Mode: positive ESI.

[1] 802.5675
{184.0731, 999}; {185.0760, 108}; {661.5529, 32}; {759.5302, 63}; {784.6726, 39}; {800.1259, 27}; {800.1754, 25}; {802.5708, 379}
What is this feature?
Ion formula C45H82NNaO7P+; adduct and structure open. This ion alone may not settle the call. It comes off at 7.8 min.
Annotated peaks: m/z 802.5708 precursor | m/z 759.5302 C43H77NaO7P+ (loss of C2H5N)

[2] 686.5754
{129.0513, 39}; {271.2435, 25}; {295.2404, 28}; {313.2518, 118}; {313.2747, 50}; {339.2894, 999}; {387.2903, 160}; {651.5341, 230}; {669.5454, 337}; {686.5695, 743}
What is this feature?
Best ion formula, uncertain: C43H76NO5+. It comes off at 7.9 min.
Annotated peaks: m/z 686.5695 precursor | m/z 669.5454 C43H73O5+ (loss of NH3) | m/z 651.5341 C43H71O4+ (loss of H2O + NH3) | m/z 387.2903 C25H39O3+ | m/z 339.2894 C21H39O3+ | m/z 313.2747 C19H37O3+ | m/z 313.2518 C22H33O+

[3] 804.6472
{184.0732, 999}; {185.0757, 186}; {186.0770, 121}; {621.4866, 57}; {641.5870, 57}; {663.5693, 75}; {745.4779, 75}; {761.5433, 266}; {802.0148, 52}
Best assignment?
Fragments are those of a phosphatidylcholine. Mass fits PC 37:0, C45H90NO8P, as [M+H]+. It comes off at 7.9 min.
Annotated peaks: m/z 663.5693 C38H80O6P+ | m/z 641.5870 C43H77O3+ | m/z 621.4866 C34H70O7P+ | m/z 184.0732 C5H15NO4P+

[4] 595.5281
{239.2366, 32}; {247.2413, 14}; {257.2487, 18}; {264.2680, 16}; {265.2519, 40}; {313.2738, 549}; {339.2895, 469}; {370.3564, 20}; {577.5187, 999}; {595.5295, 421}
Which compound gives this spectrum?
Best ion formula, uncertain: C37H71O5+. It comes off at 8.0 min.
Annotated peaks: m/z 595.5295 precursor | m/z 577.5187 C37H69O4+ (loss of H2O) | m/z 339.2895 C21H39O3+ | m/z 313.2738 C19H37O3+

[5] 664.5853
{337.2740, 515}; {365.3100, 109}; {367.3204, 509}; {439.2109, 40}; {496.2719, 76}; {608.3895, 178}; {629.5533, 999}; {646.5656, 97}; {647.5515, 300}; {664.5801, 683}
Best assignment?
Level 4: C41H78NO5+. It comes off at 8.2 min.
Annotated peaks: m/z 664.5801 precursor | m/z 629.5533 C41H73O4+ (loss of H2O + NH3) | m/z 367.3204 C23H43O3+ | m/z 365.3100 C26H39N+• | m/z 337.2740 C21H37O3+

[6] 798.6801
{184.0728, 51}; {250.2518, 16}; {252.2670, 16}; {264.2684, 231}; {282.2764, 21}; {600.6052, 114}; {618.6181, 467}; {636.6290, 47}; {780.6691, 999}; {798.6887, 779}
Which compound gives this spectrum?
Level 4: C47H91NO8 | [M+H]+. It comes off at 8.2 min.
Annotated peaks: m/z 798.6887 precursor | m/z 780.6691 C47H90NO7+ (loss of H2O) | m/z 636.6290 C41H82NO3+ | m/z 618.6181 C41H80NO2+ | m/z 600.6052 C41H78NO+ | m/z 264.2684 C18H34N+

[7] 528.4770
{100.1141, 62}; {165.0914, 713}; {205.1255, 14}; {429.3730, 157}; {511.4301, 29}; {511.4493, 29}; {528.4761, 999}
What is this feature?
Best ion formula, uncertain: C35H62NO2+. It comes off at 8.5 min.
Annotated peaks: m/z 528.4761 precursor | m/z 511.4493 C35H59O2+ (loss of NH3) | m/z 429.3730 C29H49O2+ (loss of C6H13N) | m/z 165.0914 C10H13O2+

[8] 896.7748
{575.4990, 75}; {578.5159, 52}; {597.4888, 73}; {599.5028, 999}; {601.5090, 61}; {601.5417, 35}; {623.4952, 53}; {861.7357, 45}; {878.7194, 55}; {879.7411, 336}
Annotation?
Likely formula C57H98O6 ([M+NH4]+, ion C57H102NO6+). It comes off at 8.9 min.
Annotated peaks: m/z 879.7411 C57H99O6+ (loss of NH3) | m/z 861.7357 C57H97O5+ (loss of H2O + NH3) | m/z 599.5028 C39H67O4+ | m/z 597.4888 C39H65O4+ | m/z 578.5159 C36H68NO4+

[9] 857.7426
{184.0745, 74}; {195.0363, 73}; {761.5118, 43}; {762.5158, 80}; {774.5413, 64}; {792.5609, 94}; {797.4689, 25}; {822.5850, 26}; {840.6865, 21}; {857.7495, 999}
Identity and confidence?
sphingomyelin; SM 45:1;O2; C50H101N2O6P; [M+H]+. Sum composition; the individual chains are not resolved. It comes off at 8.9 min.
Annotated peaks: m/z 857.7495 precursor | m/z 184.0745 C5H15NO4P+

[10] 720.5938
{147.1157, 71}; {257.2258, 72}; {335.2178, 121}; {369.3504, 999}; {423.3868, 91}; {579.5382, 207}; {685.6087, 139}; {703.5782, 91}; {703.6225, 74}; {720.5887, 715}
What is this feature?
Ion formula C47H78NO4+; adduct and structure open. It comes off at 9.0 min.
Annotated peaks: m/z 720.5887 precursor | m/z 369.3504 C27H45+ | m/z 257.2258 C19H29+

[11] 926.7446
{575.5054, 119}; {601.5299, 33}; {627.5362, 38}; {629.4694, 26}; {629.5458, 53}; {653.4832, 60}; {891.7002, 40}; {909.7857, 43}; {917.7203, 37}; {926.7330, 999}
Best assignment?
Ion formula C55H101NNaO8+; adduct and structure open. This ion alone may not settle the call. It comes off at 9.1 min.
Annotated peaks: m/z 926.7330 precursor | m/z 629.5458 C39H74NaO4+ | m/z 601.5299 C41H70NaO+ | m/z 575.5054 C37H67O4+

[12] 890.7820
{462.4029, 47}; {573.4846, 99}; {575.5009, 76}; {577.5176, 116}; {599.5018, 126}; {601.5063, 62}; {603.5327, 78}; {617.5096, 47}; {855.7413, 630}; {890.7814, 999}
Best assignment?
Likely formula C55H100O7 ([M+NH4]+, ion C55H104NO7+). It comes off at 9.3 min.
Annotated peaks: m/z 890.7814 precursor | m/z 855.7413 C55H99O6+ (loss of H2O + NH3) | m/z 603.5327 C39H71O4+ | m/z 601.5063 C35H69O7+ | m/z 577.5176 C37H69O4+ | m/z 575.5009 C37H67O4+ | m/z 573.4846 C37H65O4+

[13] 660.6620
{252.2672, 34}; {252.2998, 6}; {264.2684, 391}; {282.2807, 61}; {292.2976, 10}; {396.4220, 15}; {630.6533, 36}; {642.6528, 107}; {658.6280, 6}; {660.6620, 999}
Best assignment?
Ion formula C44H86NO2+; adduct and structure open. It comes off at 9.3 min.
Annotated peaks: m/z 660.6620 precursor | m/z 642.6528 C44H84NO+ (loss of H2O) | m/z 630.6533 C43H84NO+ (loss of CH2O) | m/z 282.2807 C18H36NO+ | m/z 264.2684 C18H34N+ | m/z 252.2672 C17H34N+

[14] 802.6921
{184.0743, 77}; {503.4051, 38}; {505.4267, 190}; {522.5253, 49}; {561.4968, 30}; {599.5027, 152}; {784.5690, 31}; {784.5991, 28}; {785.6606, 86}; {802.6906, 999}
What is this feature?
Level 4: C50H92NO6+. It comes off at 9.5 min.
Annotated peaks: m/z 802.6906 precursor | m/z 599.5027 C39H67O4+ | m/z 522.5253 C34H68NO2+ | m/z 505.4267 C32H57O4+

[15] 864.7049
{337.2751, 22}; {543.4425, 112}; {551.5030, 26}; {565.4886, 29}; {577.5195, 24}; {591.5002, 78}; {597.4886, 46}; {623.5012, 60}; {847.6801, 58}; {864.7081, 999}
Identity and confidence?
Ion formula C55H94NO6+; adduct and structure open. Class: Glycerolipids. It comes off at 9.6 min.
Annotated peaks: m/z 864.7081 precursor | m/z 847.6801 C55H91O6+ (loss of NH3) | m/z 623.5012 C41H67O4+ | m/z 597.4886 C39H65O4+ | m/z 591.5002 C37H67O5+ | m/z 577.5195 C37H69O4+ | m/z 565.4886 C38H63NO2+• | m/z 551.5030 C35H67O4+ | m/z 543.4425 C35H59O4+ | m/z 337.2751 C21H37O3+

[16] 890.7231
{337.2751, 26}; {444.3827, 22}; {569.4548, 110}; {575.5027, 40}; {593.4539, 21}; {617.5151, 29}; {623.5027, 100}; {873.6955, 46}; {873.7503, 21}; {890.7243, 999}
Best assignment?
Lipid: TG 54:9 (C57H92O6, [M+NH4]+). It comes off at 9.7 min.
Annotated peaks: m/z 890.7243 precursor | m/z 873.6955 C57H93O6+ (loss of NH3) | m/z 623.5027 C41H67O4+ | m/z 617.5151 C39H69O5+ | m/z 593.4539 C39H61O4+ | m/z 575.5027 C37H67O4+ | m/z 569.4548 C37H61O4+ | m/z 444.3827 C29H50NO2+ | m/z 337.2751 C21H37O3+

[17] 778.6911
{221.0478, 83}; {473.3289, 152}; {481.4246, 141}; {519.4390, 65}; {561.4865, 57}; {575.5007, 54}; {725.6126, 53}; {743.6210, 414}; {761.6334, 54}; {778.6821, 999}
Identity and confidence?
Formula only (level 4): ion C48H92NO6+; adduct uncertain. It comes off at 9.7 min.
Annotated peaks: m/z 575.5007 C37H67O4+ | m/z 561.4865 C36H65O4+ | m/z 519.4390 C33H59O4+ | m/z 481.4246 C30H57O4+

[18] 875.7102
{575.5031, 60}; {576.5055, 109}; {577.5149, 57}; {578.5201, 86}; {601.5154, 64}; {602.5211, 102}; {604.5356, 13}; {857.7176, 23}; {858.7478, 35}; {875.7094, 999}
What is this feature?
Best ion formula, uncertain: C55H96NaO6+. It comes off at 10.1 min.
Annotated peaks: m/z 875.7094 precursor | m/z 601.5154 C37H70NaO4+ | m/z 577.5149 C35H70NaO4+

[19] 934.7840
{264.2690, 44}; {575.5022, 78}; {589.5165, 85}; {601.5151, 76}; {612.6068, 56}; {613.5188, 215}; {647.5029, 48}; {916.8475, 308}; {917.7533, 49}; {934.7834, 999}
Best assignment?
Level 3: TG 57:8 | C60H100O6 | [M+NH4]+. It comes off at 10.2 min.
Annotated peaks: m/z 934.7834 precursor | m/z 647.5029 C43H67O4+ | m/z 613.5188 C40H69O4+ | m/z 612.6068 C42H78NO+ | m/z 589.5165 C38H69O4+ | m/z 575.5022 C37H67O4+ | m/z 264.2690 C18H34N+

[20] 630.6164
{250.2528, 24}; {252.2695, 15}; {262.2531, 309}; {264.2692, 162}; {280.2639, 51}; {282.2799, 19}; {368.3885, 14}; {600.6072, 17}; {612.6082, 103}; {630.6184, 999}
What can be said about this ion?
Level 3: Cer 42:2;O2 | C42H81NO3 | [M+H-H2O]+. Only the total of carbons and double bonds is known. It comes off at 10.3 min.
Annotated peaks: m/z 630.6184 precursor | m/z 612.6082 C42H78NO+ (loss of H2O) | m/z 600.6072 C41H78NO+ (loss of CH2O) | m/z 368.3885 C24H50NO+ | m/z 282.2799 C18H36NO+ | m/z 280.2639 C18H34NO+ | m/z 264.2692 C18H34N+ | m/z 262.2531 C18H32N+ | m/z 252.2695 C17H34N+ | m/z 250.2528 C17H32N+

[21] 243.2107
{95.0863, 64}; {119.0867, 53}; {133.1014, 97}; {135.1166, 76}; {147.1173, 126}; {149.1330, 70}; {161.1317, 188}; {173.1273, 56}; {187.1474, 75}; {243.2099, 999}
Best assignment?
Ion formula C18H27+; adduct and structure open. It comes off at 10.6 min.
Annotated peaks: m/z 243.2099 precursor | m/z 187.1474 C14H19+ (loss of C4H8) | m/z 161.1317 C12H17+ (loss of C6H10) | m/z 149.1330 C11H17+ (loss of C7H10) | m/z 147.1173 C11H15+ (loss of C7H12) | m/z 135.1166 C10H15+ | m/z 133.1014 C10H13+ | m/z 95.0863 C7H11+

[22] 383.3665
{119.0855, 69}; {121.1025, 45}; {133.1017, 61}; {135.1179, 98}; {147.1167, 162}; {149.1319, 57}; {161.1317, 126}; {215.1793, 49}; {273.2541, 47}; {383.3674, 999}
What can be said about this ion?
Ion formula C28H47+; adduct and structure open. Class: Steroids and steroid derivatives. It comes off at 10.6 min.
Annotated peaks: m/z 383.3674 precursor | m/z 215.1793 C16H23+ | m/z 161.1317 C12H17+ | m/z 149.1319 C11H17+ | m/z 147.1167 C11H15+ | m/z 135.1179 C10H15+ | m/z 133.1017 C10H13+ | m/z 119.0855 C9H11+
Possible structures (probability): 30% Campesterol, CC(C)C(C)CCC(C)C1CCC2C3CC=C4CC(O)CCC4(C)C3CCC12C as [M+H-H2O]+ | 4% 6alpha-hydroxycampestanol, CC(C)C(C)CCC(C)C1CCC2C3CC(O)C4CC(O)CCC4(C)C3CCC12C as [M+H-2H2O]+ | 66% other

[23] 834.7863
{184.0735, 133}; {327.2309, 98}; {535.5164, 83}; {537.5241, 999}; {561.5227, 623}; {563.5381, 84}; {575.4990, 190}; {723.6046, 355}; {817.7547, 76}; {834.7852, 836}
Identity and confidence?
Likely formula C53H100O5 ([M+NH4]+, ion C53H104NO5+). It comes off at 10.8 min.
Annotated peaks: m/z 834.7852 precursor | m/z 563.5381 C37H71O3+ | m/z 561.5227 C37H69O3+ | m/z 537.5241 C35H69O3+ | m/z 327.2309 C22H31O2+ | m/z 184.0735 C9H12O4+•

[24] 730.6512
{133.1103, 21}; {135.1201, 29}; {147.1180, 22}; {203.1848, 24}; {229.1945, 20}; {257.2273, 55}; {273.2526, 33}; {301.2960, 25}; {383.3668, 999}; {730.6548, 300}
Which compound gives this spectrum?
Best formula C50H80O2 as [M+NH4]+; not identified further. It comes off at 10.8 min.
Annotated peaks: m/z 730.6548 precursor | m/z 383.3668 C28H47+ | m/z 257.2273 C19H29+

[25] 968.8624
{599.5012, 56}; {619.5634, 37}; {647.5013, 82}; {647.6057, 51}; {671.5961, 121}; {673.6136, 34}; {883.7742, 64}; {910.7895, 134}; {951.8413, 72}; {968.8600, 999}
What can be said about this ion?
Ion formula C62H114NO6+; adduct and structure open. It comes off at 10.9 min.
Annotated peaks: m/z 968.8600 precursor | m/z 951.8413 C62H111O6+ (loss of NH3) | m/z 910.7895 C58H104NO6+ (loss of C4H10) | m/z 883.7742 C57H103O6+ (loss of C5H11N) | m/z 673.6136 C44H81O4+ | m/z 671.5961 C44H79O4+ | m/z 619.5634 C40H75O4+ | m/z 599.5012 C39H67O4+

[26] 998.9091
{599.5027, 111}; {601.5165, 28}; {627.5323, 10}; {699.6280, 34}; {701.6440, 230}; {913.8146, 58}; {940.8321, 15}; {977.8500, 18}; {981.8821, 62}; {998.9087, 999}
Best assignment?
Ion formula C64H120NO6+; adduct and structure open. It comes off at 11.2 min.
Annotated peaks: m/z 998.9087 precursor | m/z 981.8821 C64H117O6+ (loss of NH3) | m/z 940.8321 C60H110NO6+ (loss of C4H10) | m/z 913.8146 C58H107NO6+• | m/z 701.6440 C46H85O4+ | m/z 699.6280 C46H83O4+ | m/z 627.5323 C41H71O4+ | m/z 601.5165 C39H69O4+ | m/z 599.5027 C39H67O4+

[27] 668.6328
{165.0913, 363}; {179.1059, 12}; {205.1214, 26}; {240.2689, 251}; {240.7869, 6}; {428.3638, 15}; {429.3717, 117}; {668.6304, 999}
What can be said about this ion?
Best ion formula, uncertain: C45H82NO2+. It comes off at 11.6 min.
Annotated peaks: m/z 668.6304 precursor | m/z 429.3717 C29H49O2+ | m/z 240.2689 C16H34N+ | m/z 205.1214 C13H17O2+ | m/z 165.0913 C10H13O2+

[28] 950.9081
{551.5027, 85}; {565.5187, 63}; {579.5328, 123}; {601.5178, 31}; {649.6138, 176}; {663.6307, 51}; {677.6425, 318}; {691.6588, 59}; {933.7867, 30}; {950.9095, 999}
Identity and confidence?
Lipid: TG 57:0 (C60H116O6, [M+NH4]+). Only the total of carbons and double bonds is known. It comes off at 11.7 min.
Annotated peaks: m/z 950.9095 precursor | m/z 691.6588 C45H87O4+ | m/z 677.6425 C44H85O4+ | m/z 663.6307 C43H83O4+ | m/z 649.6138 C42H81O4+ | m/z 579.5328 C37H71O4+ | m/z 565.5187 C36H69O4+ | m/z 551.5027 C35H67O4+

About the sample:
Source given for the study: Homo sapiens/Rattus norvegicus
Method: QTOF positive mode
Data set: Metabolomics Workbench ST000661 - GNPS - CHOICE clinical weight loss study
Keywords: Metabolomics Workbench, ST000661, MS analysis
